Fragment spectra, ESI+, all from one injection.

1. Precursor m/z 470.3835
81.0700; 32 = C6H9+ | 109.1012; 37 = C8H13+ | 145.1011; 35 = C11H13+ | 159.1167; 27 = C12H15+ | 273.2211; 29 | 381.3149; 96 = C27H41O+ (H11NO4 lost) | 382.3171; 28 | 399.3256; 100 = C27H43O2+ (H9NO3 lost) | 400.3290; 48 | 417.3362; 53 = C27H45O3+ (2 H2O + NH3 lost)
What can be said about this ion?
C27H52NO5+; most likely C27H48O5 as [M+NH4]+. No structure assigned. Class: Steroids and steroid derivatives. Confidence 0.99. tR 261 s.
Ranked candidates for C27H48O5 [M+NH4]+: 5beta-Bufol, CC(CCCC(C)(O)CO)C1CCC2C3C(O)CC4CC(O)CCC4(C)C3CC(O)C12C (0.14) | 5b-Cholestane-3a,7a,12a,24,25-pentol, CC(CCC(O)C(C)(C)O)C1CCC2C3C(O)CC4CC(O)CCC4(C)C3CC(O)C12C (0.08) | 5b-Cholestane-3a,7a,12a,23R,25-pentol, CC(CC(O)CC(C)(C)O)C1CCC2C3C(O)CC4CC(O)CCC4(C)C3CC(O)C12C (0.05) | 5beta-cholestane-3alpha,7alpha,12alpha,24,26-pentol, CC(CO)C(O)CCC(C)C1CCC2C3C(O)CC4CC(O)CCC4(C)C3CC(O)C12C (0.04) | not listed (0.69)

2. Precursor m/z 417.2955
60.0448; 14 = C2H6NO+ | 106.0499; 53 = C3H8NO3+ | 116.0343; 13 = C4H6NO3+ | 145.0609; 100 = C5H9N2O3+ | 237.2210; 20 = C16H29O+ | 266.2478; 11 = C17H32NO+ | 284.2582; 11 = C17H34NO2+ | 312.2532; 27 = C18H34NO3+ | 381.2740; 9 = C21H37N2O4+ (2 H2O lost) | 399.2852; 18 = C21H39N2O5+ (H2O lost)
Which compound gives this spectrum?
C21H41N2O6+; most likely C21H40N2O6 as [M+H]+. No structure assigned. Class: Carboxylic acids and derivatives. Confidence 1.00. tR 312 s.
Ranked candidates for C21H40N2O6 [M+H]+: CCCCCCCCCCCCCC(O)CC(=O)NCC(=O)NC(CO)C(=O)O (in silico) (0.15) | CC(C)CCCCCCCCCCC(O)CC(=O)NCC(=O)NC(CO)C(=O)O (in silico) (0.06) | not listed (0.79)

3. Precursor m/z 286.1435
112.0757; 7 = C6H10NO+ (piece *C(=O)N1CCCCC1) | 135.0442; 17 = C8H7O2+ | 143.0492; 4 = C10H7O+ | 201.0549; 100 = C12H9O3+ (piece *C(=O)C=CC=Cc1ccc2c(c1)OCO2) | 202.0582; 13 | 286.1435; 71 = C17H20NO3+ precursor
Which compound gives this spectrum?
Putatively Piperine (C17H19NO3, [M+H]+): O=C(C=CC=Cc1ccc2c(c1)OCO2)N1CCCCC1. (Alkaloids and derivatives). tR 277 s.

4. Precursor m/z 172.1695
74.0602; 5 = C3H8NO+ (C7H14 lost) | 88.0757; 24 = C4H10NO+ (C6H12 lost) | 100.1120; 55 = C6H14N+ (C4H8O lost) | 102.0913; 10 = C5H12NO+ (C5H10 lost) | 122.0194; 6 | 128.1435; 10 = C8H18N+ (C2H4O lost) | 142.1465; 8 | 148.9771; 6 | 150.0142; 12 | 172.1695; 100 = C10H22NO+ precursor
Annotation?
C10H22NO+; most likely C10H21NO as [M+H]+. No structure assigned. Confidence 0.96. tR 268 s.
Ranked candidates for C10H21NO [M+H]+: N,N-Dimethyloctanamide, CCCCCCCC(=O)N(C)C (0.08) | N-pentylpentanamide, CCCCCNC(=O)CCCC (0.05) | Decanamide, CCCCCCCCCC(N)=O (0.05) | not listed (0.82)

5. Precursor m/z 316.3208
57.0703; 10 = C4H9+ | 71.0858; 7 = C5H11+ | 81.0699; 5 = C6H9+ | 85.1012; 5 = C6H13+ | 88.0757; 13 | 95.0855; 6 = C7H11+ | 106.0863; 22 | 109.1013; 3 = C8H13+ | 113.0598; 7 | 316.3208; 100 = C19H42NO2+ precursor
Identity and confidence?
The ion is C19H42NO2+. Confidence 1.00. tR 285 s.

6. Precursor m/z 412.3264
57.0703; 14 = C4H9+ | 71.0857; 24 = C5H11+ | 89.0597; 100 = C4H9O2+ | 90.0630; 4 | 133.0861; 53 = C6H13O3+ | 177.1122; 11 = C8H17O4+ | 283.1749; 24 = C12H27O7+ | 395.2998; 8 = C20H43O7+ (NH3 lost)
Annotation?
C20H46NO7+; most likely C20H42O7 as [M+NH4]+. No structure assigned. Class: Organooxygen compounds. Confidence 0.98. tR 284 s.
Ranked candidates for C20H42O7 [M+NH4]+: CCCCCCCCOCCOCCOCCOCCOCCOCCO (0.47) | CCCCC(CC)COCCOCCOCCOCCOCCOCCO (0.04) | not listed (0.49)

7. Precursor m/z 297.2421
67.0545; 59 = C5H7+ | 71.0858; 93 = C5H11+ | 81.0700; 95 = C6H9+ | 85.1012; 42 = C6H13+ | 95.0855; 95 = C7H11+ | 99.0804; 66 = C6H11O+ | 109.1013; 45 = C8H13+ | 121.1014; 40 = C9H13+ | 147.1171; 37 = C11H15+ | 279.2317; 100 = C18H31O2+ (H2O lost)
Identity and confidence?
The ion is C18H33O3+. Confidence 1.00. tR 287 s.

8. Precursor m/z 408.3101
145.1013; 38 = C11H13+ | 149.1325; 14 = C11H17+ | 309.2574; 100 = C23H33+ (CH9NO4 lost) | 310.2607; 30 | 337.2521; 27 = C24H33O+ (H9NO3 lost) | 355.2628; 74 = C24H35O2+ (2 H2O + NH3 lost) | 356.2664; 21 | 373.2734; 73 = C24H37O3+ (H2O + NH3 lost) | 374.2768; 21 | 391.2839; 24 = C24H39O4+ (NH3 lost)
Identity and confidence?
Formula C24H38O4, ion [M+NH4]+. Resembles 12-Ketolithocholic acid (CC(CCC(=O)O)C1CCC2C3CCC4CC(O)CCC4(C)C3CC(=O)C12C) but not peak for peak; possibly an isomer. Belongs to Lipids and lipid-like molecules / Steroids and steroid derivatives. tR 281 s.

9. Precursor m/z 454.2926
57.0703; 19 = C4H9+ | 69.0702; 11 = C5H9+ | 71.0858; 11 = C5H11+ | 81.0699; 14 = C6H9+ | 95.0854; 20 = C7H11+ | 109.1011; 21 = C8H13+ | 313.2733; 100 = C19H37O3+ | 314.2770; 16 | 383.3299; 38 | 401.3409; 20
Which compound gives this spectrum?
Lipid: LPE 16:0 (C21H44NO7P, [M+H]+). tR 311 s.

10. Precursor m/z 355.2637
81.0700; 27 = C6H9+ | 93.0699; 22 = C7H9+ | 95.0855; 32 = C7H11+ | 107.0855; 21 = C8H11+ | 119.0857; 17 = C9H11+ | 121.1012; 20 = C9H13+ | 147.1171; 24 = C11H15+ | 159.1167; 25 = C12H15+ | 236.2369; 19 | 355.2630; 100 = C24H35O2+ precursor
What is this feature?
The ion is C24H35O2+. Confidence 1.00. tR 259 s.

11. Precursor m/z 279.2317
67.0546; 74 = C5H7+ | 71.0858; 35 = C5H11+ | 81.0700; 100 = C6H9+ | 85.1012; 37 = C6H13+ | 95.0855; 90 = C7H11+ | 109.1012; 47 = C8H13+ | 113.0962; 32 = C7H13O+ | 123.1168; 35 = C9H15+ | 147.1172; 27 = C11H15+ | 279.2317; 75 = C18H31O2+ precursor
Identity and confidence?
The ion is C18H31O2+. Class: Fatty Acyls. Possibly formed in the source. Confidence 1.00. tR 287 s.

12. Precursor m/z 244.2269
57.0703; 10 = C4H9+ | 62.0604; 100 = C2H8NO+ | 95.0855; 13 = C7H11+ | 109.1012; 13 = C8H13+ | 151.1480; 10 = C11H19+ (C3H11NO2 lost) | 180.1748; 7 = C12H22N+ (C2H8O2 lost) | 191.1795; 11 = C14H23+ (2 H2O + NH3 lost) | 226.1801; 25 | 227.2005; 18 = C14H27O2+ (NH3 lost) | 244.2269; 12 = C14H30NO2+ precursor
What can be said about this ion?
NAE 12:0, C14H29NO2, [M+H]+; N-acylethanolamine by its class-specific fragments. tR 294 s.

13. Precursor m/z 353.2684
67.0545; 48 = C5H7+ | 81.0699; 81 = C6H9+ | 93.0699; 56 = C7H9+ | 95.0854; 90 = C7H11+ | 107.0855; 43 = C8H11+ | 109.1012; 43 = C8H13+ | 121.1012; 42 = C9H13+ | 135.1169; 54 = C10H15+ | 243.2105; 37 = C18H27+ | 261.2210; 100 = C18H29O+ (C3H8O3 lost)
Annotation?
[M+H]+ of MG 18:3, C21H36O4. Confidence 0.92. tR 304 s.

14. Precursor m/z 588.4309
57.0704; 12 = C4H9+ | 59.0496; 10 = C3H7O+ | 71.0858; 27 = C5H11+ | 73.0650; 6 = C4H9O+ | 87.0442; 11 = C4H7O2+ | 89.0597; 100 = C4H9O2+ | 90.0629; 5 | 117.0913; 4 = C6H13O2+ | 133.0862; 42 = C6H13O3+ | 177.1125; 8 = C8H17O4+
What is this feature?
C28H62NO11+; most likely C28H58O11 as [M+NH4]+. No structure assigned. Class: Organooxygen compounds. Confidence 0.97. tR 285 s.
Ranked candidates for C28H58O11 [M+NH4]+: CCCCCCCCOCCOCCOCCOCCOCCOCCOCCOCCOCCOCCO (0.50) | CCCCC(CC)COCCOCCOCCOCCOCCOCCOCCOCCOCCOCCO (0.06) | not listed (0.44)

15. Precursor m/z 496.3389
60.0812; 4 = C3H10N+ | 86.0964; 17 = C5H12N+ | 104.1070; 98 = C5H14NO+ | 105.1103; 5 | 124.9999; 8 = C2H6O4P+ | 165.0909; 11 = C10H13O2+ | 184.0735; 100 = C5H15NO4P+ | 185.0770; 5 | 478.3296; 5 = C24H49NO6P+ (H2O lost) | 496.3395; 8 = C24H51NO7P+ precursor
Identity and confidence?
Level 3: LPC 16:0 | C24H50NO7P | [M+H]+. tR 317 s.

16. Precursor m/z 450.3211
76.0395; 39 = C2H6NO2+ | 158.0811; 20 = C7H12NO3+ | 161.1324; 14 = C12H17+ | 175.1482; 16 = C13H19+ | 201.1640; 19 = C15H21+ | 215.1792; 14 = C16H23+ | 321.2573; 21 = C24H33+ | 339.2680; 31 = C24H35O+ | 414.2999; 100 = C26H40NO3+ (2 H2O lost) | 415.3032; 33
What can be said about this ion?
[M+H]+, C26H43NO5, CC(CCC(=O)NCC(=O)O)C1CCC2C3C(O)CC4CC(O)CCC4(C)C3CCC12C, Glycoursodeoxycholic acid [level 2] Alternative with the same formula: glycodeoxycholic acid (CC(CCC(=O)NCC(=O)O)C1CCC2C3CCC4CC(O)CCC4(C)C3CC(O)C12C). tR 262 s.

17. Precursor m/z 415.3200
81.0699; 9 = C6H9+ | 95.0855; 15 = C7H11+ | 107.0856; 11 = C8H11+ | 109.1012; 16 = C8H13+ | 119.0855; 15 = C9H11+ | 121.1013; 14 = C9H13+ | 139.1119; 10 = C9H15O+ | 215.1794; 58 = C16H23+ | 397.3105; 9 = C27H41O2+ (H2O lost) | 415.3202; 100 = C27H43O3+ precursor
Which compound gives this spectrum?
The ion is C27H43O3+. Confidence 1.00. tR 283 s.

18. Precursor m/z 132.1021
72.0810; 7 = C4H10N+ (C2H4O2 lost) | 86.0964; 100 = C5H12N+ (CH2O2 lost) | 87.0998; 5 | 88.0042; 36 | 88.0234; 7 | 89.0019; 15 | 97.0095; 12 | 98.0071; 10 | 115.9641; 11
What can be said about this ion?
C6H14NO2+; most likely C6H13NO2 as [M+H]+. No structure assigned. Class: Carboxylic acids and derivatives. Confidence 0.97. tR 311 s.
Ranked candidates for C6H13NO2 [M+H]+: Leucine, CC(C)CC(N)C(=O)O (0.11) | Isoleucine, CCC(C)C(N)C(=O)O (0.06) | Norleucine, CCCCC(N)C(=O)O (0.04) | not listed (0.79)

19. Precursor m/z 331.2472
81.0700; 39 = C6H9+ | 85.1012; 42 = C6H13+ | 93.0699; 35 = C7H9+ | 95.0855; 61 = C7H11+ | 113.0961; 48 = C7H13O+ | 121.1013; 43 = C9H13+ | 139.1120; 34 = C9H15O+ | 165.1274; 26 = C11H17O+ | 277.2159; 65 = C18H29O2+ (3 H2O lost) | 295.2265; 100 = C18H31O3+ (2 H2O lost)
Which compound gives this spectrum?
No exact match. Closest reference: FA 18:1;O2 ([M+H]+ 315.2530), shifted by +15.9949 (+O). (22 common, 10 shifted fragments) Ion C18H35O5+, neutral C18H34O5. The link is tentative. tR 266 s.

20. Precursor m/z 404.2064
69.0338; 12 = C4H5O+ | 93.0698; 6 = C7H9+ | 105.0699; 100 = C8H9+ | 106.0732; 9 | 121.0648; 44 = C8H9O+ | 129.0547; 6 = C6H9O3+ | 147.0652; 6 = C6H11O4+
Annotation?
C22H30NO6+; most likely C22H26O6 as [M+NH4]+. No structure assigned. Confidence 0.98. tR 266 s.
Ranked candidates for C22H26O6 [M+NH4]+: Cc1ccc(C2OC3COC(c4ccc(C)cc4)OC3C(C(O)CO)O2)cc1 (0.47) | Cc1ccc(C2OCC(C(O)C(O)C3COC(c4ccc(C)cc4)O3)O2)cc1 (0.09) | Cc1ccccc1C1OC2COC(c3ccccc3C)OC2C(C(O)CO)O1 (0.04) | Cc1ccc(C2OCC(C3OC(c4ccc(C)cc4)OC3C(O)CO)O2)cc1 (0.03) | not listed (0.37)

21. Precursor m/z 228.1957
67.0545; 28 = C5H7+ | 81.0700; 42 = C6H9+ | 83.0856; 44 = C6H11+ | 95.0855; 100 = C7H11+ | 97.1012; 29 = C7H13+ | 109.1012; 90 = C8H13+ | 119.0855; 22 = C9H11+ | 133.1014; 23 = C10H13+ (C3H13NO2 lost) | 175.1483; 77 = C13H19+ (2 H2O + NH3 lost) | 193.1591; 37 = C13H21O+ (H2O + NH3 lost)
Identity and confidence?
The ion is C13H26NO2+. Confidence 1.00. tR 275 s.

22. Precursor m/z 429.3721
90.9765; 12 | 149.0961; 100 = C10H13O+ | 150.0994; 10 | 158.9639; 10 | 175.1119; 12 = C12H15O+ | 189.1275; 60 = C13H17O+ | 190.1306; 10 | 203.1431; 11 = C14H19O+ | 226.9511; 9 | 271.2055; 8 = C19H27O+
Annotation?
The ion is C29H49O2+. Class: Prenol lipids. Confidence 1.00. tR 319 s.
Ranked candidates for C29H48O2 [M+H]+: CC(C)=CCCC(C)CCCC(C)CCCC1(C)CCc2c(C)c(O)c(C)c(C)c2O1 (0.09) | Cc1cc(C)c2c(c1C)OC(C)(CCCC(C)CCCC(C)CCCC1(C)CO1)CC2 (in silico) (0.06) | Cc1cc(C)c2c(c1C)OC(C)(CCCC(C)CCCC(C)CCCC(C)C=O)CC2 (in silico) (0.04) | not listed (0.81)

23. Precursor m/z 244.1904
69.0701; 11 = C5H9+ | 81.0699; 12 = C6H9+ | 107.9668; 15 | 121.1012; 9 = C9H13+ | 163.1479; 15 = C12H19+ (CH7NO3 lost) | 169.0860; 11 | 180.1748; 28 = C12H22N+ (CH2O2 + H2O lost) | 208.1696; 14 = C13H22NO+ (2 H2O lost) | 226.1799; 100 = C13H24NO2+ (H2O lost) | 227.1833; 13
What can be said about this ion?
C13H26NO3+; most likely C13H25NO3 as [M+H]+. No structure assigned. Class: Fatty Acyls. Confidence 0.94. tR 306 s.
Ranked candidates for C13H25NO3 [M+H]+: 13-amino-13-oxotridecanoic acid, NC(=O)CCCCCCCCCCCC(=O)O (in silico) (0.21) | not listed (0.79)

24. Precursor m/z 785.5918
81.0699; 5 = C6H9+ | 135.1169; 6 = C10H15+ | 175.1481; 5 = C13H19+ | 195.1381; 6 = C12H19O2+ | 215.1792; 9 = C16H23+ | 221.1533; 6 = C14H21O2+ | 321.2572; 6 = C24H33+ | 339.2678; 15 = C24H35O+ | 357.2783; 100 = C24H37O2+ | 358.2816; 26
What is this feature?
The ion is C48H81O8+. Confidence 1.00. tR 297 s.
Ranked candidates for C24H40O4 [2M+H]+: Deoxycholic acid, CC(CCC(=O)O)C1CCC2C3CCC4CC(O)CCC4(C)C3CC(O)C12C (0.30) | ChenoDeoxyCholic acid, CC(CCC(=O)O)C1CCC2C3C(O)CC4CC(O)CCC4(C)C3CCC12C (0.13) | Hyodeoxycholic acid, CC(CCC(=O)O)C1CCC2C3CC(O)C4CC(O)CCC4(C)C3CCC12C (0.05) | CC(CCC(=O)O)C1CCC2C3CCC4CC(O)CCC4(C)C3C(O)CC12C (0.04) | 1beta,3alpha-Dihydroxy-5beta-cholan-24-oic Acid, CC(CCC(=O)O)C1CCC2C3CCC4CC(O)CC(O)C4(C)C3CCC12C (0.03) | not listed (0.45)

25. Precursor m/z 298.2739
67.0545; 28 = C5H7+ | 69.0702; 25 = C5H9+ | 81.0700; 34 = C6H9+ | 83.0856; 22 = C6H11+ | 95.0855; 52 = C7H11+ | 97.1013; 22 = C7H13+ | 109.1013; 24 = C8H13+ | 121.1012; 25 = C9H13+ | 280.2633; 100 = C18H34NO+ (H2O lost) | 281.2667; 26
What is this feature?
The ion is C18H36NO2+. Confidence 0.99. tR 275 s.

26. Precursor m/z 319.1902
93.0698; 7 = C7H9+ | 107.0855; 7 = C8H11+ | 109.1011; 7 = C8H13+ | 149.0961; 11 = C10H13O+ | 165.0910; 100 = C10H13O2+ | 166.0943; 10 | 177.0912; 7 = C11H13O2+ | 203.1069; 20 = C13H15O2+ | 283.1688; 19 = C19H23O2+ (2 H2O lost) | 301.1793; 22 = C19H25O3+ (H2O lost)
What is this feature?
The ion is C19H27O4+. Confidence 1.00. tR 260 s.

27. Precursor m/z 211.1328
69.0702; 19 = C5H9+ | 81.0699; 25 = C6H9+ | 91.0540; 20 = C7H7+ | 93.0699; 19 = C7H9+ | 105.0699; 19 = C8H9+ | 133.1013; 64 = C10H13+ (C2H6O3 lost) | 147.1169; 100 = C11H15+ (CH2O2 + H2O lost) | 165.1273; 28 = C11H17O+ (CH2O2 lost) | 193.1227; 62 = C12H17O2+ (H2O lost) | 211.1331; 27 = C12H19O3+ precursor
What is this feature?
The ion is C12H19O3+. Confidence 1.00. tR 261 s.

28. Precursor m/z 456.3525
57.0703; 19 = C4H9+ | 71.0858; 28 = C5H11+ | 73.0650; 4 = C4H9O+ | 89.0597; 100 = C4H9O2+ | 90.0631; 4 | 133.0861; 57 = C6H13O3+ | 165.0910; 19 = C10H13O2+ | 177.1122; 14 = C8H17O4+ | 327.2012; 16 = C14H31O8+ | 439.3253; 5 = C22H47O8+ (NH3 lost)
What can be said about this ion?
C22H50NO8+; most likely C22H46O8 as [M+NH4]+. No structure assigned. Class: Organooxygen compounds. Confidence 0.98. tR 284 s.
Ranked candidates for C22H46O8 [M+NH4]+: CCCCCCCCOCCOCCOCCOCCOCCOCCOCCO (0.47) | CCCCC(CC)COCCOCCOCCOCCOCCOCCOCCO (0.09) | not listed (0.44)

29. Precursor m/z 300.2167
109.1012; 13 = C8H13+ | 135.0806; 10 = C9H11O+ | 139.0755; 8 = C8H11O2+ | 149.1325; 8 = C11H17+ | 151.1482; 7 = C11H19+ | 193.1590; 7 = C13H21O+ | 195.1382; 100 = C12H19O2+ | 196.1416; 14 | 283.1901; 66 = C16H27O4+ (NH3 lost) | 284.1935; 13
Identity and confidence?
The ion is C16H30NO4+. Confidence 1.00. tR 313 s.

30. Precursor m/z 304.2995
58.0655; 13 = C3H8N+ | 81.0699; 2 = C6H9+ | 91.0541; 40 = C7H7+ | 92.0574; 3 | 95.0854; 2 = C7H11+ | 212.2373; 19 = C14H30N+ (C7H8 lost) | 213.2408; 2 | 304.2995; 100 = C21H38N+ precursor
Which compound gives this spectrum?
[M]+ of C21H38N: Benzododecinium, CCCCCCCCCCCC[N+](C)(C)Cc1ccccc1, or an isomer much like it. Class: Benzene and substituted derivatives. Confidence 0.93. tR 300 s.
Ranked candidates for C21H38N [M]+: Benzododecinium, CCCCCCCCCCCC[N+](C)(C)Cc1ccccc1 (0.93) | not listed (0.07)

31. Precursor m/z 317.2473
67.0545; 60 = C5H7+ | 69.0702; 39 = C5H9+ | 71.0857; 50 = C5H11+ | 81.0336; 100 = C5H5O+ | 81.0700; 57 = C6H9+ | 93.0699; 53 = C7H9+ | 95.0855; 51 = C7H11+ | 109.1012; 42 = C8H13+ | 133.1013; 37 = C10H13+ | 317.2468; 53 = C21H33O2+ precursor
What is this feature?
Formula only (level 4): C21H32O2, [M+H]+. tR 310 s.

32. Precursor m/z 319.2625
67.0545; 81 = C5H7+ | 79.0544; 36 = C6H7+ | 81.0700; 100 = C6H9+ | 93.0699; 51 = C7H9+ | 95.0855; 88 = C7H11+ | 107.0856; 41 = C8H11+ | 109.1012; 46 = C8H13+ | 113.0597; 63 = C6H9O2+ | 121.1013; 40 = C9H13+ | 137.0600; 90 = C8H9O2+
Best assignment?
The ion is C21H35O2+. Confidence 1.00. tR 300 s.

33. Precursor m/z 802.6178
59.0496; 5 = C3H7O+ | 339.2677; 14 = C24H35O+ | 357.2785; 100 = C24H37O2+ | 358.2817; 25 | 375.2890; 8 = C24H39O3+ | 410.3264; 8 = C24H44NO4+
What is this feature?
The ion is C48H84NO8+. This ion alone may not settle the call. Confidence 0.97. tR 300 s.

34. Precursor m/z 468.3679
81.0700; 9 = C6H9+ | 109.1013; 8 = C8H13+ | 145.1013; 13 = C11H13+ | 159.1166; 9 = C12H15+ | 213.1638; 9 = C16H21+ | 355.2632; 10 | 397.3098; 100 = C27H41O2+ (H9NO3 lost) | 398.3130; 30 | 415.3203; 26 = C27H43O3+ (2 H2O + NH3 lost) | 416.3235; 9
What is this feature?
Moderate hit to trihydroxycholestanoic acid, CC(CCCC(C)C1CCC2C3C(O)CC4CC(O)CCC4(C)C3CC(O)C12C)C(=O)O; C27H46O5 as [M+NH4]+. The formula is firmer than the structure. Compound class: Steroids and steroid derivatives. tR 298 s.

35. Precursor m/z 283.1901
57.0703; 8 = C4H9+ | 109.1012; 17 = C8H13+ | 135.0806; 12 = C9H11O+ | 139.0755; 9 = C8H11O2+ | 149.1325; 13 = C11H17+ | 151.1482; 12 = C11H19+ | 193.1590; 8 = C13H21O+ (C3H6O3 lost) | 195.1383; 100 = C12H19O2+ (C4H8O2 lost) | 196.1416; 16 | 283.1903; 10 = C16H27O4+ precursor
Annotation?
C16H27O4+; most likely C16H26O4 as [M+H]+. No structure assigned. Confidence 0.95. tR 313 s.

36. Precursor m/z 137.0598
56.9653; 3 | 81.0701; 3 = C6H9+ (C2O2 lost) | 91.0542; 2 = C7H7+ (CH2O2 lost) | 94.0414; 4 = C6H6O+• | 95.0855; 2 | 111.0554; 4 | 113.9638; 5 | 122.0363; 14 = C7H6O2+• | 128.9508; 3 | 137.0600; 100 = C8H9O2+ precursor
What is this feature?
The ion is C8H9O2+. Confidence 0.98. tR 294 s.

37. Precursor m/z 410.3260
81.0700; 14 = C6H9+ | 95.0855; 12 = C7H11+ | 135.1170; 15 = C10H15+ | 147.1169; 11 = C11H15+ | 149.1325; 11 = C11H17+ | 161.1324; 11 = C12H17+ | 215.1793; 16 = C16H23+ | 339.2679; 14 = C24H35O+ (H9NO3 lost) | 357.2785; 100 = C24H37O2+ (2 H2O + NH3 lost) | 358.2818; 29
Annotation?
Putatively Deoxycholic acid (C24H40O4, [M+NH4]+): CC(CCC(=O)O)C1CCC2C3CCC4CC(O)CCC4(C)C3CC(O)C12C The isomer ChenoDeoxyCholic acid (CC(CCC(=O)O)C1CCC2C3C(O)CC4CC(O)CCC4(C)C3CCC12C) fits about as well. Belongs to Lipids and lipid-like molecules > Steroids and steroid derivatives. tR 297 s.

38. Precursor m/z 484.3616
81.0699; 19 = C6H9+ | 89.0597; 12 | 95.0855; 18 = C7H11+ | 107.0855; 17 = C8H11+ | 145.1013; 13 = C11H13+ | 159.1168; 20 = C12H15+ | 213.1638; 13 = C16H21+ | 413.3045; 100 = C27H41O3+ (H9NO3 lost) | 414.3079; 37 | 431.3145; 33 = C27H43O4+ (2 H2O + NH3 lost)
What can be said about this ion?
C27H50NO6+; most likely C27H46O6 as [M+NH4]+. No structure assigned. Class: Steroids and steroid derivatives. Confidence 0.93. tR 270 s.
Ranked candidates for C27H46O6 [M+NH4]+: CC(CCC(O)C(C)C(=O)O)C1CCC2C3C(O)CC4CC(O)CCC4(C)C3CC(O)C12C (0.13) | CC(CCCC(C)(O)C(=O)O)C1CCC2C3C(O)CC4CC(O)CCC4(C)C3CC(O)C12C (0.11) | CC(CCC(O)C(C)C(=O)O)C1C(O)CC2C3C(O)CC4CC(O)CCC4(C)C3CCC21C (0.03) | not listed (0.73)

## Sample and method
Source: Homo sapiens
Instrument: Q Exactive
Material: stool
Clinical group: schizophrenia
Method: positive mode, Q Exactive
Dataset: Schizophrenia and aging study
